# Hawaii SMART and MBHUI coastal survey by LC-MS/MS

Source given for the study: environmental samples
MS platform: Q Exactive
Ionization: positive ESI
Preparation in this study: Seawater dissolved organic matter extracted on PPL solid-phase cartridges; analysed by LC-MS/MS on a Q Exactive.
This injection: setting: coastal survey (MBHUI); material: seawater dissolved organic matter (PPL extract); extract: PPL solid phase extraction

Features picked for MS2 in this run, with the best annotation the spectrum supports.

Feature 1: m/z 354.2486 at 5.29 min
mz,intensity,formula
309.2277,25,C15H33O6+ loss of CH3NO
223.1540,14,C10H23O5+ loss of C6H13NO2
175.1330,16,C9H19O3+ loss of C7H17NO4
173.0811,70,C8H13O4+ loss of C8H23NO3
147.1016,100,C7H15O3+
133.0861,39,C6H13O3+
129.0912,32,C7H13O2+
117.0913,84,C6H13O2+
115.0393,15,C5H7O3+
103.0758,61,C5H11O2+
101.0602,51,C5H9O2+
89.0603,77,C4H9O2+
87.0447,57,C4H7O2+
85.0654,21,C5H9O+
Call: Ion formula probably C16H36NO7+.

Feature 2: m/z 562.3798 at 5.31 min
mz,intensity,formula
191.1277,5,C9H19O4+
177.1122,12,C8H17O4+
147.1017,10,C7H15O3+
133.0860,63,C6H13O3+
131.0704,4,
129.0915,2,
107.0705,2,
103.0756,7,C5H11O2+
101.0601,6,C5H9O2+
89.0603,100,C4H9O2+
87.0446,17,C4H7O2+
Call: C25H56NO12+; most likely C25H52O12 as [M+NH4]+. No structure assigned.
Candidates for C25H52O12 [M+NH4]+, with the chance of each: CC(C)OCCOCCOCCOCCOCCOCCOCCOCCOCCOCCOCCO: 0.06; CCOCCOCCOCCOCCOCCOCCOCCOCCOCCOCCOCCOC: 0.05; CC(COCCOCCOCCOCCOCCO)OCC(C)OCC(C)OCCOCCOCCO (in silico): 0.04; not listed: 0.85

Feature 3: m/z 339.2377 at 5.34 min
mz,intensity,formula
321.1672,5,
175.1334,5,C9H19O3+ loss of C7H16O4
161.1176,8,C8H17O3+ loss of C8H18O4
147.1015,60,C7H15O3+ loss of C9H20O4
133.0861,29,C6H13O3+
131.1068,29,C7H15O2+
117.0913,97,C6H13O2+
109.0651,3,
103.0757,95,C5H11O2+
101.0602,5,C5H9O2+
89.0602,100,C4H9O2+
87.0810,25,C5H11O+
87.0447,10,C4H7O2+
85.0654,5,C5H9O+
Call: C16H35O7+; most likely C16H34O7 as [M+H]+. No structure assigned.

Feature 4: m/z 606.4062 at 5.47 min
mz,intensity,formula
283.1765,2,
177.1122,12,C8H17O4+
147.1019,6,C7H15O3+
133.0860,65,C6H13O3+
131.0702,6,C6H11O3+
103.0759,7,C5H11O2+
101.0601,5,C5H9O2+
89.0602,100,C4H9O2+
87.0447,18,C4H7O2+
Call: C27H60NO13+; most likely C27H56O13 as [M+NH4]+. No structure assigned.

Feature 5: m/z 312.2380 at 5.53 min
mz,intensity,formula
295.2113,21,
253.1632,5,
237.1696,4,C11H25O5+ loss of C3H9NO
191.1276,4,
177.1122,9,
161.1172,14,C8H17O3+ loss of C6H17NO3
147.1018,16,C7H15O3+ loss of C7H19NO3
133.0860,45,C6H13O3+ loss of C8H21NO3
131.1068,20,C7H15O2+ loss of C7H19NO4
117.0913,68,C6H13O2+ loss of C8H21NO4
103.0758,53,C5H11O2+
89.0603,100,C4H9O2+
87.0810,21,C5H11O+
87.0448,4,C4H7O2+
Call: C14H34NO6+; most likely C14H30O6 as [M+NH4]+. No structure assigned. Class: Organooxygen compounds.
Candidates for C14H30O6 [M+NH4]+, with the chance of each: OCCCOCCCOCCCOCCOCCCO (in silico): 0.10; OCCCOCCCOCCCOCCCOCCO (in silico): 0.03; not listed: 0.87

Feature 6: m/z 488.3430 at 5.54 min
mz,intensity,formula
471.3158,3,
205.1434,3,
191.1277,9,C9H19O4+
177.1121,8,C8H17O4+
161.1172,3,
147.1016,27,C7H15O3+
145.0857,2,
133.0860,56,C6H13O3+
131.0704,3,
117.0911,2,
103.0757,25,C5H11O2+
101.0601,10,C5H9O2+
89.0602,100,C4H9O2+
87.0446,10,C4H7O2+
Call: C22H50NO10+; most likely C22H46O10 as [M+NH4]+. No structure assigned.
Candidates for C22H46O10 [M+NH4]+, with the chance of each: CCCOCCOCCOCCOCCOCCOCCOCCOCCOCCOC: 0.28; COCCOCCOCCOCCOCCOCCOCCOCCOCCOC(C)C: 0.11; not listed: 0.61

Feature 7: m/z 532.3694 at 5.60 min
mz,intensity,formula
515.3431,2,
205.1438,3,
191.1278,9,C9H19O4+
177.1121,7,C8H17O4+
161.1169,2,
147.1016,24,C7H15O3+
133.0860,53,C6H13O3+
131.0704,3,
103.0758,23,C5H11O2+
101.0602,10,C5H9O2+
89.0602,100,C4H9O2+
87.0447,12,C4H7O2+
Call: C24H54NO11+; most likely C24H50O11 as [M+NH4]+. No structure assigned.
Candidates for C24H50O11 [M+NH4]+, with the chance of each: COCCOCCOCCOCCOCCOCCOCCOCCOCCOCCOC(C)C: 0.11; not listed: 0.89

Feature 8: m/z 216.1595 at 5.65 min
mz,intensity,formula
198.1489,100,C11H20NO2+ loss of H2O
181.1222,7,C11H17O2+ loss of H2O + NH3
180.1382,15,C11H18NO+ loss of 2 H2O
170.1539,10,C10H20NO+ loss of CH2O2
163.1118,7,C11H15O+ loss of 2 H2O + NH3
153.1274,16,C10H17O+ loss of CH5NO2
152.1434,33,C10H18N+ loss of CH2O2 + H2O
135.1169,36,C10H15+ loss of CH7NO3
121.1015,5,
107.0859,10,C8H11+ loss of C3H11NO3
97.0653,7,C6H9O+ loss of C5H13NO2
95.0861,5,C7H11+ loss of C4H11NO3
93.0704,8,C7H9+ loss of C4H13NO3
81.0705,5,C6H9+ loss of C5H13NO3
Call: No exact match. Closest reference: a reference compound, CCCC(C)CC(CN)CC(=O)O ([M+H]+ 188.1645), shifted by +27.9949 (+CO). Ion C11H22NO3+, neutral C11H21NO3. The formula is firmer than the structure.

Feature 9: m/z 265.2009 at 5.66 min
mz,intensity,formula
247.1317,14,
229.1225,10,
219.1378,10,
205.1219,10,
187.1115,10,
159.1163,8,
147.1014,9,C7H15O3+ loss of C6H14O2
145.1225,13,C8H17O2+ loss of C5H12O3
131.1068,92,C7H15O2+ loss of C6H14O3
123.0803,9,C8H11O+ loss of C5H18O4
119.0854,13,C9H11+ loss of C4H18O5
103.0757,38,C5H11O2+ loss of C8H18O3
89.0602,59,C4H9O2+ loss of C9H20O3
87.0810,100,C5H11O+ loss of C8H18O4
Call: C13H29O5+; most likely C13H28O5 as [M+H]+. No structure assigned.

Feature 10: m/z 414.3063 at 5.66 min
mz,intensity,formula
397.2798,17,C19H41O8+ loss of NH3
339.2380,5,C16H35O7+ loss of C3H9NO
223.1538,5,C10H23O5+ loss of C9H21NO3
219.1591,10,C11H23O4+ loss of C8H21NO4
205.1434,12,C10H21O4+
175.1326,5,C9H19O3+
161.1172,32,C8H17O3+
147.1015,33,C7H15O3+
117.0913,22,C6H13O2+
115.0757,9,C6H11O2+
103.0758,100,C5H11O2+
101.0601,21,C5H9O2+
89.0602,52,C4H9O2+
87.0446,7,C4H7O2+
Call: C19H44NO8+; most likely C19H40O8 as [M+NH4]+. No structure assigned. Class: Organooxygen compounds.

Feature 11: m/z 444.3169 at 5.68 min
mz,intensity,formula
427.2905,7,C20H43O9+ loss of NH3
191.1278,6,C9H19O4+
177.1121,9,C8H17O4+
175.1330,8,C9H19O3+
161.1172,25,C8H17O3+
147.1015,31,C7H15O3+
133.0860,51,C6H13O3+
131.1068,17,C7H15O2+
117.0913,100,C6H13O2+
103.0758,64,C5H11O2+
101.0602,6,C5H9O2+
89.0602,96,C4H9O2+
87.0810,10,C5H11O+
87.0446,10,C4H7O2+
Call: C20H46NO9+; most likely C20H42O9 as [M+NH4]+. No structure assigned.

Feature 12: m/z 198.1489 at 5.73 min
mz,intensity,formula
198.1487,76,C11H20NO2+ precursor
180.1383,20,C11H18NO+ loss of H2O
170.1540,13,C10H20NO+ loss of CO
163.1118,12,C11H15O+ loss of H2O + NH3
153.1274,34,C10H17O+ loss of CH3NO
152.1434,74,C10H18N+ loss of CH2O2
135.1169,100,C10H15+ loss of CH5NO2
107.0859,38,C8H11+ loss of C3H9NO2
100.0761,12,C5H10NO+ loss of C6H10O
97.0653,24,C6H9O+ loss of C5H11NO
95.0860,16,C7H11+ loss of C4H9NO2
93.0704,36,C7H9+ loss of C4H11NO2
81.0705,20,C6H9+ loss of C5H11NO2
79.0549,19,C6H7+ loss of C5H13NO2
Call: The ion is C11H20NO2+.

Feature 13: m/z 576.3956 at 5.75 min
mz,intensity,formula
235.1544,3,
205.1436,2,
191.1280,7,C9H19O4+
177.1122,8,C8H17O4+
147.1016,19,C7H15O3+
145.0860,2,
133.0860,57,C6H13O3+
131.0704,3,
129.0911,2,
103.0758,18,C5H11O2+
101.0602,11,C5H9O2+
89.0603,100,C4H9O2+
87.0447,13,C4H7O2+
Call: C26H58NO12+; most likely C26H54O12 as [M+NH4]+. No structure assigned. Class: Organooxygen compounds.
Candidates for C26H54O12 [M+NH4]+, with the chance of each: COCCOCCOCCOCCOCCOCCOCCOCCOCCOCCOCCOC(C)C: 0.07; CCCOCCOCCOCCOCCOCCOCCOCCOCCOCCOCCOCCOC: 0.07; not listed: 0.86

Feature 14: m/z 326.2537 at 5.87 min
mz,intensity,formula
309.2271,39,C15H33O6+ loss of NH3
285.0648,8,
267.1804,12,C12H27O6+ loss of C3H9N
189.1487,6,
175.1329,26,C9H19O3+ loss of C6H17NO3
161.1172,6,C8H17O3+ loss of C7H19NO3
147.1016,23,C7H15O3+ loss of C8H21NO3
145.1223,14,C8H17O2+ loss of C7H19NO4
133.0861,16,C6H13O3+ loss of C9H23NO3
131.1068,81,C7H15O2+ loss of C8H21NO4
117.0913,100,C6H13O2+
103.0758,31,C5H11O2+
89.0603,69,C4H9O2+
87.0810,79,C5H11O+
Call: C15H36NO6+; most likely C15H32O6 as [M+NH4]+. No structure assigned.

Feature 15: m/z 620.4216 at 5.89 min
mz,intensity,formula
191.1276,5,C9H19O4+
177.1122,12,C8H17O4+
147.1015,15,C7H15O3+
133.0860,62,C6H13O3+
131.0704,4,
129.0912,3,
117.0914,2,
103.0758,13,C5H11O2+
101.0602,10,C5H9O2+
89.0603,100,C4H9O2+
87.0446,14,C4H7O2+
Call: C28H62NO13+; most likely C28H58O13 as [M+NH4]+. No structure assigned.

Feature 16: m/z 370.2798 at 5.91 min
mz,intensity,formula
353.2532,19,
205.1434,4,
191.1277,4,
175.1329,23,C9H19O3+ loss of C8H21NO4
161.1172,19,C8H17O3+
147.1015,21,C7H15O3+
133.0860,18,C6H13O3+
131.1068,58,C7H15O2+
117.0912,100,C6H13O2+
103.0757,73,C5H11O2+
101.0601,6,C5H9O2+
89.0602,73,C4H9O2+
87.0810,30,C5H11O+
87.0446,8,C4H7O2+
Call: C17H40NO7+; most likely C17H36O7 as [M+NH4]+. No structure assigned. Class: Organooxygen compounds.
Candidates for C17H36O7 [M+NH4]+, with the chance of each: CCCOCCOCCOCCOCCOCCOCCOCC: 0.28; not listed: 0.72

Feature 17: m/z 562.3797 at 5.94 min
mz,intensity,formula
545.3543,3,
177.1121,10,C8H17O4+
175.1326,7,C9H19O3+
133.0860,40,C6H13O3+
131.1067,23,C7H15O2+
131.0706,2,
117.0916,6,C6H13O2+
89.0602,100,C4H9O2+
87.0811,12,C5H11O+
87.0446,9,C4H7O2+
Call: C25H56NO12+; most likely C25H52O12 as [M+NH4]+. No structure assigned.
Candidates for C25H52O12 [M+NH4]+, with the chance of each: CCCOCCOCCOCCOCCOCCOCCOCCOCCOCCOCCOCCO: 0.43; CC(C)OCCOCCOCCOCCOCCOCCOCCOCCOCCOCCOCCO: 0.24; not listed: 0.33

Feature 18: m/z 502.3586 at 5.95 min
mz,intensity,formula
485.3330,5,C23H49O10+ loss of NH3
249.1694,3,
205.1435,10,C10H21O4+
191.1278,9,C9H19O4+
161.1173,11,C8H17O3+
147.1015,47,C7H15O3+
145.0859,3,
133.0860,33,C6H13O3+
117.0914,5,C6H13O2+
115.0755,3,
103.0757,59,C5H11O2+
101.0601,22,C5H9O2+
89.0602,100,C4H9O2+
87.0446,11,C4H7O2+
Call: C23H52NO10+; most likely C23H48O10 as [M+NH4]+. No structure assigned.

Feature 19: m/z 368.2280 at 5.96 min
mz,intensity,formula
237.1696,4,C11H25O5+ loss of C5H9NO3
173.0809,43,C8H13O4+ loss of C8H21NO4
161.1172,13,C8H17O3+
159.0652,5,C7H11O4+
147.1016,3,
133.0860,7,C6H13O3+
129.0910,8,C7H13O2+
117.0913,5,C6H13O2+
115.0393,7,C5H7O3+
103.0757,100,C5H11O2+
101.0601,4,
89.0602,17,C4H9O2+
87.0446,19,C4H7O2+
85.0653,5,C5H9O+
Call: C16H34NO8+; most likely C16H30O8 as [M+NH4]+. No structure assigned.

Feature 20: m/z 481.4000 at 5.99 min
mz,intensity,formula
481.4003,100,C28H53N2O4+ precursor
342.2641,10,C19H36NO4+ (piece *OC(=O)CCCCCCCCC(=O)OC1CC(C)(C)NC(C)(C)C1)
140.1434,45,C9H18N+ (piece *C1CC(C)(C)NC(C)(C)C1)
123.1171,11,C9H15+
95.0860,1,
89.0602,2,
84.0814,6,C5H10N+ tetrahydropyridinium (piperidine type)
81.0705,6,C6H9+
Call: Putatively Bis(2,2,6,6-tetramethyl-4-piperidyl)sebacate (C28H52N2O4, [M+H]+): CC1(C)CC(OC(=O)CCCCCCCCC(=O)OC2CC(C)(C)NC(C)(C)C2)CC(C)(C)N1

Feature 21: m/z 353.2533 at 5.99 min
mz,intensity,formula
223.0945,19,
175.1335,4,C9H19O3+ loss of C8H18O4
162.1281,6,
161.1173,12,C8H17O3+ loss of C9H20O4
147.1019,7,C7H15O3+
133.0862,9,C6H13O3+
131.1069,34,C7H15O2+
117.0913,50,C6H13O2+
103.0758,100,C5H11O2+
101.0603,5,C5H9O2+
89.0603,56,C4H9O2+
87.0811,25,C5H11O+
87.0447,6,C4H7O2+
81.0705,4,
Call: C17H37O7+; most likely C17H36O7 as [M+H]+. No structure assigned. Class: Organooxygen compounds.
Candidates for C17H36O7 [M+H]+, with the chance of each: CCCOCCOCCOCCOCCOCCOCCOCC: 0.15; not listed: 0.85

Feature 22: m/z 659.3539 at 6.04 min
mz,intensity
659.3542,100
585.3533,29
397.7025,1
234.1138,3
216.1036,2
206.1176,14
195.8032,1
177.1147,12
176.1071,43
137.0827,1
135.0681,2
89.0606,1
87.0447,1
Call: Unknown.

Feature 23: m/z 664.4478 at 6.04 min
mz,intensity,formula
191.1282,4,C9H19O4+
177.1118,12,C8H17O4+
147.1016,10,C7H15O3+
133.0860,54,C6H13O3+
131.0704,4,C6H11O3+
129.0909,3,
103.0758,10,C5H11O2+
101.0602,8,C5H9O2+
89.0603,100,C4H9O2+
87.0447,16,C4H7O2+
Call: C30H66NO14+; most likely C30H62O14 as [M+NH4]+. No structure assigned.

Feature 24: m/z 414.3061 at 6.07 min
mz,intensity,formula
414.3009,17,
397.2795,9,
191.1277,5,C9H19O4+
175.1329,17,C9H19O3+
161.1172,21,C8H17O3+
147.1015,28,C7H15O3+
133.0860,22,C6H13O3+
131.1068,38,C7H15O2+
117.0913,100,C6H13O2+
103.0758,43,C5H11O2+
101.0601,7,C5H9O2+
89.0602,70,C4H9O2+
87.0810,21,C5H11O+
87.0446,7,C4H7O2+
Call: C19H44NO8+; most likely C19H40O8 as [M+NH4]+. No structure assigned. Class: Organooxygen compounds.
Candidates for C19H40O8 [M+NH4]+, with the chance of each: CCCOCCOCCOCCOCCOCCOCCOCCOCC: 0.23; CCOCCOCCOCCOCCOCCOCCOCCOC(C)C: 0.04; CCCCOCCOCCOCCOCCOCCOCCOCCOC: 0.04; not listed: 0.69

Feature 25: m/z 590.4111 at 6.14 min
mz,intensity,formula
205.1434,4,C10H21O4+
191.1278,9,C9H19O4+
177.1124,5,C8H17O4+
161.1173,5,C8H17O3+
147.1016,30,C7H15O3+
145.0857,4,C7H13O3+
133.0860,41,C6H13O3+
129.0911,2,
117.0910,3,
103.0758,33,C5H11O2+
101.0602,15,C5H9O2+
89.0603,100,C4H9O2+
87.0810,2,
87.0447,12,C4H7O2+
Call: C27H60NO12+; most likely C27H56O12 as [M+NH4]+. No structure assigned.

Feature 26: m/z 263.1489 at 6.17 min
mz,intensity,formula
187.1324,5,
187.0965,21,C9H15O4+ loss of C3H8O2
165.0910,7,C10H13O2+ loss of C2H10O4
147.0804,6,C10H11O+ loss of C2H12O5
129.0548,73,C6H9O3+ loss of C6H14O3
123.0806,11,C8H11O+ loss of C4H12O5
119.0858,11,C9H11+ loss of C3H12O6
117.0913,39,C6H13O2+ loss of C6H10O4
105.0703,2,
101.0602,100,C5H9O2+ loss of C7H14O4
99.0444,2,
95.0860,4,C7H11+ loss of C5H12O6
93.0704,2,
81.0704,3,
Call: C12H23O6+; most likely C12H22O6 as [M+H]+. No structure assigned.

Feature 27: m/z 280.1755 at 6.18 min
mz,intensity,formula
263.0287,10,
245.0171,7,
187.0966,39,C9H15O4+ loss of C3H11NO2
183.1017,22,C10H15O3+ loss of C2H11NO3
165.0911,30,C10H13O2+ loss of C2H13NO4
147.0805,17,C10H11O+ loss of C2H15NO5
129.0548,98,C6H9O3+ loss of C6H17NO3
123.0807,21,C8H11O+ loss of C4H15NO5
119.0857,23,C9H11+ loss of C3H15NO6
117.0913,100,C6H13O2+ loss of C6H13NO4
103.0758,4,
101.0602,71,C5H9O2+ loss of C7H17NO4
95.0862,4,C7H11+ loss of C5H15NO6
81.0705,3,
Call: C12H26NO6+; most likely C12H22O6 as [M+NH4]+. No structure assigned.

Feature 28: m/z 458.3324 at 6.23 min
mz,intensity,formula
441.3061,5,C21H45O9+ loss of NH3
191.1279,6,C9H19O4+
177.1122,4,C8H17O4+
175.1329,14,C9H19O3+
161.1172,21,C8H17O3+
147.1016,22,C7H15O3+
133.0860,28,C6H13O3+
131.1068,36,C7H15O2+
117.0913,100,C6H13O2+
103.0757,53,C5H11O2+
101.0602,6,C5H9O2+
89.0602,74,C4H9O2+
87.0810,19,C5H11O+
87.0446,9,C4H7O2+
Call: C21H48NO9+; most likely C21H44O9 as [M+NH4]+. No structure assigned.
Candidates for C21H44O9 [M+NH4]+, with the chance of each: CCCOCCOCCOCCOCCOCCOCCOCCOCCOCC: 0.25; CCOCCOCCOCCOCCOCCOCCOCCOCCOC(C)C: 0.08; CCCCOCCOCCOCCOCCOCCOCCOCCOCCOC: 0.03; not listed: 0.64

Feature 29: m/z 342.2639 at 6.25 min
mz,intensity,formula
342.2643,100,C19H36NO4+ precursor
203.1277,2,C10H19O4+ loss of C9H17N
172.1331,1,
155.1264,1,
154.1226,4,C9H16NO+ loss of C10H20O3
148.0213,1,
140.1434,16,C9H18N+
139.1117,1,
123.1171,25,C9H15+
121.1014,1,
95.0861,2,C7H11+
84.0814,6,C5H10N+
81.0705,11,C6H9+
79.0548,1,
Call: The ion is C19H36NO4+.

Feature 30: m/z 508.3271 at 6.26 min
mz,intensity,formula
508.3272,100,C28H46NO7+ precursor
490.3169,58,C28H44NO6+ loss of H2O
472.3061,15,C28H42NO5+ loss of 2 H2O
454.2965,1,
434.3268,11,C26H44NO4+ loss of C2H2O3
416.3154,4,
135.0806,2,
110.0968,58,C7H12N+
105.0703,1,
93.0704,4,C7H9+
91.0549,2,
89.0603,2,
82.0658,3,C5H8N+
81.0706,2,C6H9+
Call: The ion is C28H46NO7+.

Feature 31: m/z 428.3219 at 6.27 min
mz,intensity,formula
411.2950,12,
410.2281,29,
219.1588,18,C11H23O4+
217.1337,13,
216.1311,11,
215.1281,12,C11H19O4+
175.1328,25,C9H19O3+
161.1173,32,C8H17O3+
117.0913,82,C6H13O2+
115.0757,18,C6H11O2+
103.0758,100,C5H11O2+
101.0601,30,C5H9O2+
89.0602,12,C4H9O2+
87.0447,20,C4H7O2+
Call: C20H46NO8+; most likely C20H42O8 as [M+NH4]+. No structure assigned. Class: Glycerolipids.

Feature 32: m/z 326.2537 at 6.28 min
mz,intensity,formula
309.2272,12,C15H33O6+ loss of NH3
267.1805,9,C12H27O6+ loss of C3H9N
223.1541,6,C10H23O5+ loss of C5H13NO
175.1331,9,C9H19O3+ loss of C6H17NO3
161.1173,18,C8H17O3+ loss of C7H19NO3
147.1017,18,C7H15O3+ loss of C8H21NO3
145.1225,6,C8H17O2+ loss of C7H19NO4
133.0860,27,C6H13O3+ loss of C9H23NO3
131.1068,39,C7H15O2+ loss of C8H21NO4
117.0913,100,C6H13O2+
103.0758,48,C5H11O2+
101.0603,7,C5H9O2+
89.0603,70,C4H9O2+
87.0810,37,C5H11O+
Call: C15H36NO6+; most likely C15H32O6 as [M+NH4]+. No structure assigned.

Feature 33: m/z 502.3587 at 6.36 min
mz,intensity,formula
485.3315,4,
191.1277,4,C9H19O4+
177.1122,6,C8H17O4+
175.1330,11,C9H19O3+
161.1172,22,C8H17O3+
147.1016,21,C7H15O3+
133.0860,35,C6H13O3+
131.1068,26,C7H15O2+
117.0913,100,C6H13O2+
103.0758,46,C5H11O2+
101.0602,8,C5H9O2+
89.0602,78,C4H9O2+
87.0810,15,C5H11O+
87.0446,11,C4H7O2+
Call: C23H52NO10+; most likely C23H48O10 as [M+NH4]+. No structure assigned.
Candidates for C23H48O10 [M+NH4]+, with the chance of each: CCCOCCOCCOCCOCCOCCOCCOCCOCCOCCOCC: 0.20; CCOCCOCCOCCOCCOCCOCCOCCOCCOCCOC(C)C: 0.14; CCCCOCCOCCOCCOCCOCCOCCOCCOCCOCCOC: 0.06; not listed: 0.60
